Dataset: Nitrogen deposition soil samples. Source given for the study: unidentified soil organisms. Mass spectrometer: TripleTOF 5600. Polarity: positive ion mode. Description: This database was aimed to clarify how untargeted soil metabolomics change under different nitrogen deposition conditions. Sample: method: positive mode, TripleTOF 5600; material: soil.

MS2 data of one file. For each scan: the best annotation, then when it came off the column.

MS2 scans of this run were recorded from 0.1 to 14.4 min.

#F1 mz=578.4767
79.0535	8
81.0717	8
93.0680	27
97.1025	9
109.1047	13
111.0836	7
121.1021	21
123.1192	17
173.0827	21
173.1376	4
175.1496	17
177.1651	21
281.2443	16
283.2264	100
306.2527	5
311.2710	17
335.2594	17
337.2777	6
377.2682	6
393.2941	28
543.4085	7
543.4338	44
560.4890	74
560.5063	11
The ion is C35H64NO5+. (p = 0.95). Retention 10.32 min.
Peaks:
79.0535 C6H7+
97.1025 C7H13+
121.1021 C9H13+
175.1496 C13H19+
177.1651 C13H21+
281.2443 C18H33O2+
283.2264 C17H31O3+
311.2710 C23H35+
335.2594 C21H35O3+
377.2682 C23H37O4+

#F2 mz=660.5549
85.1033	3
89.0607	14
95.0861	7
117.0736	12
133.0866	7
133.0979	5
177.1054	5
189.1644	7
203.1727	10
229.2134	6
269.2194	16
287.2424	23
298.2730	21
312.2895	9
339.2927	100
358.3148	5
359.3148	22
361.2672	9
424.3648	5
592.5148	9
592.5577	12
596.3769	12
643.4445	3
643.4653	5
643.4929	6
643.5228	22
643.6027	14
The ion is C41H74NO5+. (p = 0.99). Retention 11.26 min.
Peaks:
95.0861 C7H11+
189.1644 C14H21+
229.2134 C14H29O2+
298.2730 C18H36NO2+
312.2895 C19H38NO2+
359.3148 C21H43O4+
643.5228 C41H71O5+ (NH3 lost)

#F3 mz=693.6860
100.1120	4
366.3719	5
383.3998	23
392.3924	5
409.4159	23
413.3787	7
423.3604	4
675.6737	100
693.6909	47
Likely formula C44H88N2O3 ([M+H]+, ion C44H89N2O3+). (p = 0.88). Retention 10.78 min.
Peaks:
366.3719 C24H48NO+
383.3998 C24H51N2O+
409.4159 C26H53N2O+
675.6737 C44H87N2O2+ (H2O lost)
693.6909 C44H89N2O3+ precursor

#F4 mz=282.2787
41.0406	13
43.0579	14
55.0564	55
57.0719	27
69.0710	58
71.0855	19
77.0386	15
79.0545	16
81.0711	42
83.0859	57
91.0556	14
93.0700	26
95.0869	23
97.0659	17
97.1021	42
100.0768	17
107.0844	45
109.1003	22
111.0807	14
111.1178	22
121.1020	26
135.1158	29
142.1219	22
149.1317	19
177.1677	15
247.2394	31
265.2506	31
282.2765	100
The ion is C18H36NO+. (p = 0.96). Retention 10.69 min.
Peaks:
69.0710 C5H9+
71.0855 C5H11+
77.0386 C6H5+
79.0545 C6H7+
81.0711 C6H9+
83.0859 C6H11+
91.0556 C7H7+
93.0700 C7H9+
95.0869 C7H11+
97.0659 C6H9O+
97.1021 C7H13+
100.0768 C5H10NO+
107.0844 C8H11+
109.1003 C8H13+
111.0807 C7H11O+
111.1178 C8H15+
121.1020 C9H13+
135.1158 C10H15+
142.1219 C8H16NO+
149.1317 C11H17+
247.2394 C18H31+ (H2O + NH3 lost)
265.2506 C18H33O+ (NH3 lost)
282.2765 C18H36NO+ precursor

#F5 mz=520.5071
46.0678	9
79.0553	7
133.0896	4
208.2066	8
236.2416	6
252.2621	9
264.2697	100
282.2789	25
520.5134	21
The ion is C34H66NO2+. (p = 1.00). Retention 11.31 min.
Peaks:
79.0553 C6H7+
208.2066 C14H26N+
264.2697 C18H34N+
282.2789 C18H36NO+
520.5134 C34H66NO2+ precursor

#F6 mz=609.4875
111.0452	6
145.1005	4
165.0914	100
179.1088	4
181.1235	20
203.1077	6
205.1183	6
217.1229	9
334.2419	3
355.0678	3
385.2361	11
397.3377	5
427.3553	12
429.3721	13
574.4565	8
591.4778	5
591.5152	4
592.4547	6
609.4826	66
The ion is C40H65O4+. (p = 0.92). Retention 10.25 min.
Peaks:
111.0452 C6H7O2+
165.0914 C10H13O2+
181.1235 C11H17O2+
203.1077 C13H15O2+
217.1229 C14H17O2+
385.2361 C24H33O4+
427.3553 C29H47O2+
429.3721 C29H49O2+
591.4778 C40H63O3+ (H2O lost)
609.4826 C40H65O4+ precursor

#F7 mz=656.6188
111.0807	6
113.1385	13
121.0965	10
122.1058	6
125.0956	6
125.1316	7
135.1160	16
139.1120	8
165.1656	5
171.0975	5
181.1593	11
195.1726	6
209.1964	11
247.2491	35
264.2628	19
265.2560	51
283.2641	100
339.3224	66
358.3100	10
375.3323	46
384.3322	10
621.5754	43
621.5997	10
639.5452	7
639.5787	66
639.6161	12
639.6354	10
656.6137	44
The ion is C40H82NO5+. (p = 0.94). Retention 11.19 min.
Peaks:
111.0807 C7H11O+
125.0956 C8H13O+
125.1316 C9H17+
135.1160 C10H15+
139.1120 C9H15O+
181.1593 C12H21O+
195.1726 C13H23O+
283.2641 C18H35O2+
339.3224 C22H43O2+
358.3100 C24H40NO+
621.5754 C40H77O4+ (H2O + NH3 lost)
656.6137 C40H82NO5+ precursor
